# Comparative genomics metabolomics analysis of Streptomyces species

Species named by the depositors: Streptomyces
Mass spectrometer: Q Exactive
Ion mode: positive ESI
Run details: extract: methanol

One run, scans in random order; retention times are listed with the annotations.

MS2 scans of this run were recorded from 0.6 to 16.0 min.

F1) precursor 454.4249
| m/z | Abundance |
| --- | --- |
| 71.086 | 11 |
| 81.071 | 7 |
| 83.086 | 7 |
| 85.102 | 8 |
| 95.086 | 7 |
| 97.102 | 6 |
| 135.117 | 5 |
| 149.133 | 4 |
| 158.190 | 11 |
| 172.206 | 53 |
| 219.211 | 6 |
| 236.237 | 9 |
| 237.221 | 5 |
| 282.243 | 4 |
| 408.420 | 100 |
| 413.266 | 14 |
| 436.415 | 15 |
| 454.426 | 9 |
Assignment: Ion C28H56NO3+, likely [M+H]+ of C28H55NO3; structure open. Likely class: Fatty Acyls. Eluted at 14.8 min.
Fragment ions: 454.426 precursor; 436.415 C28H54NO2+ (H2O lost); 408.420 C27H54NO+ (CH2O2 lost); 237.221 C16H29O+; 236.237 C16H30N+; 219.211 C16H27+; 172.206 C11H26N+; 158.190 C10H24N+; 135.117 C10H15+; 97.102 C7H13+; 95.086 C7H11+; 85.102 C6H13+; 83.086 C6H11+; 81.071 C6H9+; 71.086 C5H11+

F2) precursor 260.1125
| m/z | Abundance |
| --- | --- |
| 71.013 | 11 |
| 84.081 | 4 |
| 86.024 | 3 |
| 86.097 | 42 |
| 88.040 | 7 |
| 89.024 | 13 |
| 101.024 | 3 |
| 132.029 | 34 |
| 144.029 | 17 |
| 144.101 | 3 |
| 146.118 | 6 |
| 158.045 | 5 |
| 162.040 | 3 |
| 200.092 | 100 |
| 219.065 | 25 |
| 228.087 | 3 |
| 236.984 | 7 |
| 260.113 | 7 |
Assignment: Best ion formula, uncertain: C11H18NO6+. Eluted at 15.8 min.
Fragment ions: 260.113 precursor; 200.092 C9H14NO4+ (C2H4O2 lost); 158.045 C6H8NO4+; 146.118 C7H16NO2+; 144.029 C5H6NO4+; 132.029 C4H6NO4+; 89.024 C3H5O3+; 88.040 C3H6NO2+; 86.097 C5H12N+; 71.013 C3H3O2+

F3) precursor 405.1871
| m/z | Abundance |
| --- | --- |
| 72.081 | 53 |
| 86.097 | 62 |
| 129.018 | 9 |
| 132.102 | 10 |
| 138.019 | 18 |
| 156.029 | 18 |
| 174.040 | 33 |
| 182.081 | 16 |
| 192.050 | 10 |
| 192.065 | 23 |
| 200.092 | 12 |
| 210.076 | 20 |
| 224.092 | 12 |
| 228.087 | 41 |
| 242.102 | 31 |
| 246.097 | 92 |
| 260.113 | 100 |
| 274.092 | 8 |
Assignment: Ion C17H29N2O9+, likely [M+H]+ of C17H28N2O9; structure open. Likely class: Carboxylic acids and derivatives. Eluted at 15.6 min.
Fragment ions: 274.092 C11H16NO7+; 260.113 C11H18NO6+; 246.097 C10H16NO6+; 242.102 C11H16NO5+; 228.087 C10H14NO5+; 224.092 C11H14NO4+; 210.076 C10H12NO4+; 200.092 C9H14NO4+; 192.065 C10H10NO3+; 182.081 C9H12NO3+; 174.040 C6H8NO5+; 156.029 C6H6NO4+; 138.019 C6H4NO3+; 132.102 C6H14NO2+; 129.018 C5H5O4+; 86.097 C5H12N+; 72.081 C4H10N+

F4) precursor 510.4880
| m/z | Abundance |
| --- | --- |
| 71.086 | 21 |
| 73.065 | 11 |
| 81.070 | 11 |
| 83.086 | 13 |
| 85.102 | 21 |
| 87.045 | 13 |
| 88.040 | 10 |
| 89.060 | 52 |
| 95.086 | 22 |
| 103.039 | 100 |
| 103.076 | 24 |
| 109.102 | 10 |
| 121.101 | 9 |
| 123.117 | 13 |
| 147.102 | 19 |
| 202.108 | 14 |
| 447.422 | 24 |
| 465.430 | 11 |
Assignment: Ion formula C32H64NO3+; adduct and structure open. Eluted at 15.0 min.
Fragment ions: 465.430 C30H57O3+ (C2H7N lost); 447.422 C30H55O2+ (C2H9NO lost); 147.102 C7H15O3+; 123.117 C9H15+; 121.101 C9H13+; 109.102 C8H13+; 103.076 C5H11O2+; 103.039 C4H7O3+; 95.086 C7H11+; 87.045 C4H7O2+; 85.102 C6H13+; 83.086 C6H11+; 81.070 C6H9+; 73.065 C4H9O+; 71.086 C5H11+

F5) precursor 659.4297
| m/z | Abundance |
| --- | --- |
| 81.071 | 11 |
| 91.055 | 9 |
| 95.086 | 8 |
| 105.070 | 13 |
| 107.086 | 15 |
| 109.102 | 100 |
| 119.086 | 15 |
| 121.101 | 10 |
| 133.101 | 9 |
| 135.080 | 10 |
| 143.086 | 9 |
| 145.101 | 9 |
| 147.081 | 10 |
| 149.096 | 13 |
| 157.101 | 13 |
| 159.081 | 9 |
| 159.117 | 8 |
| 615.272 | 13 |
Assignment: C42H58O6, seen as [M+H]+. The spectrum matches Fucoxanthin, CC(=O)OC1CC(C)(C)C(=C=CC(C)=CC=CC(C)=CC=CC=C(C)C=CC=C(C)C(=O)CC23OC2(C)CC(O)CC3(C)C)C(C)(O)C1 (MSI level 2). No standard was run, so an isomer is possible. Eluted at 14.0 min.
Fragment ions: 159.117 C12H15+; 159.081 C11H11O+; 157.101 C12H13+; 149.096 C10H13O+; 147.081 C10H11O+; 145.101 C11H13+; 143.086 C11H11+; 135.080 C9H11O+; 133.101 C10H13+; 121.101 C9H13+; 119.086 C9H11+; 109.102 C8H13+; 107.086 C8H11+; 105.070 C8H9+; 95.086 C7H11+; 91.055 C7H7+; 81.071 C6H9+

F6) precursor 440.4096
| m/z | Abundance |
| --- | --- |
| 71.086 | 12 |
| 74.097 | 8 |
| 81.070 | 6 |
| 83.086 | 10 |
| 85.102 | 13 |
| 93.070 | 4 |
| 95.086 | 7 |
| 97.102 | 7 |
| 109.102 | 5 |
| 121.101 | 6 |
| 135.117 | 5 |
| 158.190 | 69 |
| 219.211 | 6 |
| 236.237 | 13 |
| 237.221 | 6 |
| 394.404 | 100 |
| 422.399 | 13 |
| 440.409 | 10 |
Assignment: Ion C27H54NO3+, likely [M+H]+ of C27H53NO3; structure open. Likely class: Fatty Acyls. Eluted at 14.4 min.
Fragment ions: 440.409 precursor; 422.399 C27H52NO2+ (H2O lost); 394.404 C26H52NO+ (CH2O2 lost); 237.221 C16H29O+; 236.237 C16H30N+; 219.211 C16H27+; 158.190 C10H24N+; 135.117 C10H15+; 121.101 C9H13+; 109.102 C8H13+; 97.102 C7H13+; 95.086 C7H11+; 93.070 C7H9+; 85.102 C6H13+; 83.086 C6H11+; 81.070 C6H9+; 74.097 C4H12N+; 71.086 C5H11+

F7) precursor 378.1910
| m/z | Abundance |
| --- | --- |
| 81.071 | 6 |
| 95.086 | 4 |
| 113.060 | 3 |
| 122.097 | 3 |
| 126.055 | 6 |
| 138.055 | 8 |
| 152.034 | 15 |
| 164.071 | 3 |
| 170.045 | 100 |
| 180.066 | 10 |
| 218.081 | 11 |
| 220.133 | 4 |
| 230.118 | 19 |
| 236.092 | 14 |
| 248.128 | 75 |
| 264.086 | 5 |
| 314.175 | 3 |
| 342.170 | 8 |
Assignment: Ion C20H28NO6+, likely [M+H]+ of C20H27NO6; structure open. Eluted at 14.6 min.
Fragment ions: 342.170 C20H24NO4+ (2 H2O lost); 248.128 C14H18NO3+; 236.092 C12H14NO4+; 230.118 C14H16NO2+; 220.133 C13H18NO2+; 218.081 C12H12NO3+; 180.066 C9H10NO3+; 170.045 C7H8NO4+; 152.034 C7H6NO3+; 138.055 C7H8NO2+; 126.055 C6H8NO2+; 95.086 C7H11+; 81.071 C6H9+

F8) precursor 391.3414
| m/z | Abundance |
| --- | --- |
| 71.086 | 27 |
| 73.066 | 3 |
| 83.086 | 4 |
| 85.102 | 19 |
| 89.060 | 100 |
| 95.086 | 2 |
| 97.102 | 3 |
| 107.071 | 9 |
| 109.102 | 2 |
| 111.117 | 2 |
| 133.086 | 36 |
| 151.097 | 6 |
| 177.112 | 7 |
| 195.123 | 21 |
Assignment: Ion formula C22H47O5+; adduct and structure open. Eluted at 14.4 min.
Fragment ions: 195.123 C8H19O5+; 151.097 C6H15O4+; 107.071 C4H11O3+; 85.102 C6H13+; 71.086 C5H11+

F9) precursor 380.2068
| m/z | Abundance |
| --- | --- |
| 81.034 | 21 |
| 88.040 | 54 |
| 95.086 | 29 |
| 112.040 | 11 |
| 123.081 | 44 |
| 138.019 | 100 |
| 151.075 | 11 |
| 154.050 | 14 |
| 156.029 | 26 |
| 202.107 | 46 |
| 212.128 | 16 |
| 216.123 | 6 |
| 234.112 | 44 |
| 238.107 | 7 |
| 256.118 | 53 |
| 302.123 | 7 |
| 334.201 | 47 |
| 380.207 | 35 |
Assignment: Ion C20H30NO6+, likely [M+H]+ of C20H29NO6; structure open. Eluted at 13.9 min.
Candidates for C20H29NO6 [M+H]+, with the chance of each: Homoharzianic acid, CCCC=CC=CC(O)=C1C(=O)C(CC(O)(C(=O)O)C(C)CC)N(C)C1=O (23%); other (77%)
Fragment ions: 380.207 precursor; 334.201 C19H28NO4+ (CH2O2 lost); 256.118 C12H18NO5+; 238.107 C12H16NO4+; 234.112 C13H16NO3+; 216.123 C10H18NO4+; 212.128 C11H18NO3+; 202.107 C9H16NO4+; 156.029 C6H6NO4+; 154.050 C7H8NO3+; 151.075 C9H11O2+; 138.019 C6H4NO3+; 123.081 C8H11O+; 112.040 C5H6NO2+; 95.086 C7H11+; 88.040 C3H6NO2+; 81.034 C5H5O+

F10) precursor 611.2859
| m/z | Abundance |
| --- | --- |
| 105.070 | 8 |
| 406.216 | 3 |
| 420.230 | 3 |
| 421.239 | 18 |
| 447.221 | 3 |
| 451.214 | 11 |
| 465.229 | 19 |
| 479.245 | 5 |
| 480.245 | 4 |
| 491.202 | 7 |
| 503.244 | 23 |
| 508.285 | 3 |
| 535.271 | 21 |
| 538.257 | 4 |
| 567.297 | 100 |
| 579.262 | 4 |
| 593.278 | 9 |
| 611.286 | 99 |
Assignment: Ion C35H39N4O6+, likely [M+H]+ of C35H38N4O6; structure open. Likely class: Tetrapyrroles and derivatives. Eluted at 15.0 min.
Candidates for C35H38N4O6 [M+H]+, with the chance of each: CCC1c2cc3[nH]c4c(c3C)C(=O)C(C(=O)O)c4c3nc(cc4[nH]c(cc(n2)C1C)c(C(C)=O)c4C)C(C)C3CCC(=O)OC (19%); CCC1c2cc3[nH]c4c(c3C)C(=O)C(C(=O)OC)c4c3nc(cc4[nH]c(cc(n2)C1C)c(C(C)=O)c4C)C(C)C3CCC(=O)O (4%); other (77%)
Fragment ions: 611.286 precursor; 593.278 C35H37N4O5+ (H2O lost); 579.262 C34H35N4O5+ (CH4O lost); 567.297 C34H39N4O4+ (CO2 lost); 535.271 C33H35N4O3+ (C2H4O3 lost); 480.245 C34H30N3+; 479.245 C30H31N4O2+; 105.070 C8H9+

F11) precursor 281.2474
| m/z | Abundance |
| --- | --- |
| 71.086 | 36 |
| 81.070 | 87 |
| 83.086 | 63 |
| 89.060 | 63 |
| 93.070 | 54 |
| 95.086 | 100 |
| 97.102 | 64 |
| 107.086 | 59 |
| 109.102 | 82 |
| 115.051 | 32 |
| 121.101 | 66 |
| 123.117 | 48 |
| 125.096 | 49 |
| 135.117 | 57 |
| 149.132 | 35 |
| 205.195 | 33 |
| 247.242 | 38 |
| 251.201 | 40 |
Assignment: Ion formula C18H33O2+; adduct and structure open. Eluted at 13.1 min.
Fragment ions: 251.201 C16H27O2+ (C2H6 lost); 205.195 C15H25+ (C3H8O2 lost); 149.132 C11H17+; 135.117 C10H15+; 125.096 C8H13O+; 123.117 C9H15+; 121.101 C9H13+; 109.102 C8H13+; 107.086 C8H11+; 97.102 C7H13+; 95.086 C7H11+; 93.070 C7H9+; 83.086 C6H11+; 81.070 C6H9+; 71.086 C5H11+

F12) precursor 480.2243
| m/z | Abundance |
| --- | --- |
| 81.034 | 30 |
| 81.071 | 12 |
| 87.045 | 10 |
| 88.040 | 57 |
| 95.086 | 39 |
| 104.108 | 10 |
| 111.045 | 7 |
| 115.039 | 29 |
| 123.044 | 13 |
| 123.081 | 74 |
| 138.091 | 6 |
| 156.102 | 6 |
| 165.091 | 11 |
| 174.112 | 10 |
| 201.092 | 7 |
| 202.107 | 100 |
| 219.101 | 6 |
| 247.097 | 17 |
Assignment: Ion C24H34NO9+, likely [M+H]+ of C24H33NO9; structure open. Eluted at 13.3 min.
Fragment ions: 247.097 C14H15O4+; 219.101 C13H15O3+; 202.107 C9H16NO4+; 201.092 C13H13O2+; 174.112 C8H16NO3+; 165.091 C10H13O2+; 156.102 C8H14NO2+; 138.091 C8H12NO+; 123.081 C8H11O+; 123.044 C7H7O2+; 115.039 C5H7O3+; 111.045 C6H7O2+; 104.108 C5H14NO+; 95.086 C7H11+; 88.040 C3H6NO2+; 87.045 C4H7O2+; 81.071 C6H9+; 81.034 C5H5O+

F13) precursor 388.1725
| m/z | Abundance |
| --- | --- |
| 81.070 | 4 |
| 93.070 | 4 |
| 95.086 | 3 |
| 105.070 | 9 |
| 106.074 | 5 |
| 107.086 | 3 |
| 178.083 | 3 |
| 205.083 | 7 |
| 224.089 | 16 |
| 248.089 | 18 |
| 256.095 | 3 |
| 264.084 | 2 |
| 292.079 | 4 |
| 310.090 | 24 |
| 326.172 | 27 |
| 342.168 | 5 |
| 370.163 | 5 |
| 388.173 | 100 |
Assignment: Ion C19H27NNaO6+, likely [M+Na]+ of C19H27NO6; structure open. Eluted at 13.2 min.
Candidates for C19H27NO6 [M+Na]+, with the chance of each: Harzianic acid, CCCC=CC=CC(O)=C1C(=O)C(CC(O)(C(=O)O)C(C)C)N(C)C1=O (44%); CCCC=CC=CC(O)=C1C(=O)NC(CC(O)(C(=O)O)C(C)CC)C1=O (in silico) (3%); other (53%)
Fragment ions: 388.173 precursor; 370.163 C19H25NNaO5+ (H2O lost); 342.168 C18H25NNaO4+ (CH2O2 lost); 326.172 C18H25NNaO3+ (CH2O3 lost); 292.079 C12H15NNaO6+ (C7H12 lost); 256.095 C13H15NNaO3+; 248.089 C11H15NNaO4+; 224.089 C9H15NNaO4+; 205.083 C10H14NaO3+; 178.083 C8H13NNaO2+; 107.086 C8H11+; 105.070 C8H9+; 95.086 C7H11+; 93.070 C7H9+; 81.070 C6H9+

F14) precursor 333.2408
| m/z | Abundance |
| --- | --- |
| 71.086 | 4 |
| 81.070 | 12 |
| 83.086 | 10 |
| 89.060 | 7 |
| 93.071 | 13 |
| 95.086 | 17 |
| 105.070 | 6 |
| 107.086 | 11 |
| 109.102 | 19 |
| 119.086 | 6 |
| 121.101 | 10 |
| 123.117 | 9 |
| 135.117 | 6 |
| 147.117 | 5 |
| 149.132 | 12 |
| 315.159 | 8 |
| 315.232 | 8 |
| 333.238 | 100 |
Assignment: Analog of FA 18:4; mass difference +56.0262, +C3H4O. (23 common, 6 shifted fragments) That gives C21H32O3 ([M+H]+). The link is tentative. Eluted at 13.9 min.
Fragment ions: 315.232 C21H31O2+ (H2O lost); 149.132 C11H17+; 147.117 C11H15+; 135.117 C10H15+; 123.117 C9H15+; 121.101 C9H13+; 119.086 C9H11+; 109.102 C8H13+; 107.086 C8H11+; 105.070 C8H9+; 95.086 C7H11+; 93.071 C7H9+; 83.086 C6H11+; 81.070 C6H9+; 71.086 C5H11+
